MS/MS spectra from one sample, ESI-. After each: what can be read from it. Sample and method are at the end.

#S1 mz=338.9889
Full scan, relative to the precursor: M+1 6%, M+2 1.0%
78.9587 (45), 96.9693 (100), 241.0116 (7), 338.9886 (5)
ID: C6H13O12P2-; most likely C6H14O12P2 as [M-H]-. No structure assigned. Class: Organooxygen compounds. Eluted at 13.8 min. Collision energy 35.
Possible structures for C6H14O12P2 [M-H]- (probability): 0.30 Fosfructose, O=P(O)(O)OCC1OC(O)(COP(=O)(O)O)C(O)C1O; 0.14 1,6-di-O-phosphono-fructose, O=C(COP(=O)(O)O)C(O)C(O)C(O)COP(=O)(O)O; 0.13 Fructose 2,6-bisphosphate, O=P(O)(O)OCC1OC(CO)(OP(=O)(O)O)C(O)C1O; 0.43 something else
Peak assignments: 338.9886 = C6H13O12P2- (precursor); 241.0116 = C6H10O8P-; 96.9693 = H2O4P-; 78.9587 = O3P-

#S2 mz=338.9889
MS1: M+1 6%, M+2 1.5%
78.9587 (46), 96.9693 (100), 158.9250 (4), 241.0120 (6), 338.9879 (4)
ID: C6H13O12P2-; most likely C6H14O12P2 as [M-H]-. No structure assigned. Class: Organooxygen compounds. Eluted at 13.5 min. Collision energy 35.
Possible structures for C6H14O12P2 [M-H]- (probability): 0.30 Fosfructose, O=P(O)(O)OCC1OC(O)(COP(=O)(O)O)C(O)C1O; 0.14 1,6-di-O-phosphono-fructose, O=C(COP(=O)(O)O)C(O)C(O)C(O)COP(=O)(O)O; 0.13 Fructose 2,6-bisphosphate, O=P(O)(O)OCC1OC(CO)(OP(=O)(O)O)C(O)C1O; 0.43 something else
Peak assignments: 338.9879 = C6H13O12P2- (precursor); 241.0120 = C6H10O8P-; 96.9693 = H2O4P-; 78.9587 = O3P-

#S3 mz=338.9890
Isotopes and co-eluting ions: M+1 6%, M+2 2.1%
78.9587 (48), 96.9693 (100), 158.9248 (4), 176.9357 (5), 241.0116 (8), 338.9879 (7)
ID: C6H13O12P2-; most likely C6H14O12P2 as [M-H]-. No structure assigned. Class: Organooxygen compounds. Eluted at 14.0 min. Collision energy 35.
Possible structures for C6H14O12P2 [M-H]- (probability): 0.30 Fosfructose, O=P(O)(O)OCC1OC(O)(COP(=O)(O)O)C(O)C1O; 0.14 1,6-di-O-phosphono-fructose, O=C(COP(=O)(O)O)C(O)C(O)C(O)COP(=O)(O)O; 0.13 Fructose 2,6-bisphosphate, O=P(O)(O)OCC1OC(CO)(OP(=O)(O)O)C(O)C1O; 0.43 something else
Peak assignments: 338.9879 = C6H13O12P2- (precursor); 241.0116 = C6H10O8P-; 96.9693 = H2O4P-; 78.9587 = O3P-

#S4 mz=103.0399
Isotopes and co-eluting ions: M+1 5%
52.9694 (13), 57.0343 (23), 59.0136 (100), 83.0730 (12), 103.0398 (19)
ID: Ion formula C4H7O3-; adduct and structure open. Eluted at 13.5 min. Collision energy 35.
Peak assignments: 103.0398 = C4H7O3- (precursor); 59.0136 = C2H3O2-; 57.0343 = C3H5O-

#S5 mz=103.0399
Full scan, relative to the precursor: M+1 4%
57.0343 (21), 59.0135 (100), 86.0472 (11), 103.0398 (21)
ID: Ion formula C4H7O3-; adduct and structure open. Eluted at 13.6 min. Collision energy 35.
Peak assignments: 103.0398 = C4H7O3- (precursor); 59.0135 = C2H3O2-; 57.0343 = C3H5O-

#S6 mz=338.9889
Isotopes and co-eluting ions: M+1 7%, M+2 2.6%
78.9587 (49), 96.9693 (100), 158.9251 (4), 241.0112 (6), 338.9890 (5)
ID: C6H13O12P2-; most likely C6H14O12P2 as [M-H]-. No structure assigned. Class: Organooxygen compounds. Eluted at 13.9 min. Collision energy 35.
Possible structures for C6H14O12P2 [M-H]- (probability): 0.30 Fosfructose, O=P(O)(O)OCC1OC(O)(COP(=O)(O)O)C(O)C1O; 0.14 1,6-di-O-phosphono-fructose, O=C(COP(=O)(O)O)C(O)C(O)C(O)COP(=O)(O)O; 0.13 Fructose 2,6-bisphosphate, O=P(O)(O)OCC1OC(CO)(OP(=O)(O)O)C(O)C1O; 0.43 something else
Peak assignments: 338.9890 = C6H13O12P2- (precursor); 241.0112 = C6H10O8P-; 96.9693 = H2O4P-; 78.9587 = O3P-

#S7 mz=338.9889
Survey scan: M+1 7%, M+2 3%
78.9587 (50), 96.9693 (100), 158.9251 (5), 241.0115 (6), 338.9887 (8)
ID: C6H13O12P2-; most likely C6H14O12P2 as [M-H]-. No structure assigned. Class: Organooxygen compounds. Eluted at 13.6 min. Collision energy 35.
Possible structures for C6H14O12P2 [M-H]- (probability): 0.30 Fosfructose, O=P(O)(O)OCC1OC(O)(COP(=O)(O)O)C(O)C1O; 0.14 1,6-di-O-phosphono-fructose, O=C(COP(=O)(O)O)C(O)C(O)C(O)COP(=O)(O)O; 0.13 Fructose 2,6-bisphosphate, O=P(O)(O)OCC1OC(CO)(OP(=O)(O)O)C(O)C1O; 0.43 something else
Peak assignments: 338.9887 = C6H13O12P2- (precursor); 241.0115 = C6H10O8P-; 96.9693 = H2O4P-; 78.9587 = O3P-

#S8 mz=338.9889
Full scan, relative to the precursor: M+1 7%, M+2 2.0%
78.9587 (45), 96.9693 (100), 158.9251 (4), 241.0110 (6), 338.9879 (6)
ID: C6H13O12P2-; most likely C6H14O12P2 as [M-H]-. No structure assigned. Class: Organooxygen compounds. Eluted at 13.6 min. Collision energy 35.
Possible structures for C6H14O12P2 [M-H]- (probability): 0.30 Fosfructose, O=P(O)(O)OCC1OC(O)(COP(=O)(O)O)C(O)C1O; 0.14 1,6-di-O-phosphono-fructose, O=C(COP(=O)(O)O)C(O)C(O)C(O)COP(=O)(O)O; 0.13 Fructose 2,6-bisphosphate, O=P(O)(O)OCC1OC(CO)(OP(=O)(O)O)C(O)C1O; 0.43 something else
Peak assignments: 338.9879 = C6H13O12P2- (precursor); 241.0110 = C6H10O8P-; 96.9693 = H2O4P-; 78.9587 = O3P-

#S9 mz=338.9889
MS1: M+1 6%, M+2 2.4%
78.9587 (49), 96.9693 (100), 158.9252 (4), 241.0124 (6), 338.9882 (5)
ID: C6H13O12P2-; most likely C6H14O12P2 as [M-H]-. No structure assigned. Class: Organooxygen compounds. Eluted at 13.7 min. Collision energy 35.
Possible structures for C6H14O12P2 [M-H]- (probability): 0.30 Fosfructose, O=P(O)(O)OCC1OC(O)(COP(=O)(O)O)C(O)C1O; 0.14 1,6-di-O-phosphono-fructose, O=C(COP(=O)(O)O)C(O)C(O)C(O)COP(=O)(O)O; 0.13 Fructose 2,6-bisphosphate, O=P(O)(O)OCC1OC(CO)(OP(=O)(O)O)C(O)C1O; 0.43 something else
Peak assignments: 338.9882 = C6H13O12P2- (precursor); 96.9693 = H2O4P-; 78.9587 = O3P-

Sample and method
Sample origin: Homo sapiens
Instrument: Thermo Fusion Tribrid Orbitrap
Preparation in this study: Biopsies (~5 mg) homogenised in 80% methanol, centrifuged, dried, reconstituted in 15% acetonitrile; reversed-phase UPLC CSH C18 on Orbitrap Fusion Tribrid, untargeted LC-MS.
Sample metadata: material: colon biopsy; treatment: none (non-IBD control); clinical group: non-IBD control; sample source: Biopsy; chromatography: Reversed phase; ACQUITY UPLC CSH C18 (100 x 1 mm, 1.7 um)
Study: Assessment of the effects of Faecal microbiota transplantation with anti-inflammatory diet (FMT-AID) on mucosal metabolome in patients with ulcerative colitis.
